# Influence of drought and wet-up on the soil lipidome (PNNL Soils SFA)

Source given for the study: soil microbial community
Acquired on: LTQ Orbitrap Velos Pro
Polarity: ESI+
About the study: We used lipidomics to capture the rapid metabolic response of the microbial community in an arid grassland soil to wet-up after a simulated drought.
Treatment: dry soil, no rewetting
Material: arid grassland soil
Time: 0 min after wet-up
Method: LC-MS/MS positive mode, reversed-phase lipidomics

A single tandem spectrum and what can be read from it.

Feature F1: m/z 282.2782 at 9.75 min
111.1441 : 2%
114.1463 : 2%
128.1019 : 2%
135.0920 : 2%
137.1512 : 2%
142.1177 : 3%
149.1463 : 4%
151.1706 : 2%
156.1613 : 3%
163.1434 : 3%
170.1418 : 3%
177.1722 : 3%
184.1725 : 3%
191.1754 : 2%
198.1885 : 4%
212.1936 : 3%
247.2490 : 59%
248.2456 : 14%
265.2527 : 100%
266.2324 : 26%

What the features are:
F1 (282.2782): Composition C18H36NO+; not identified further. (p = 0.98).
Annotated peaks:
  265.2527: C18H33O+ loss of NH3
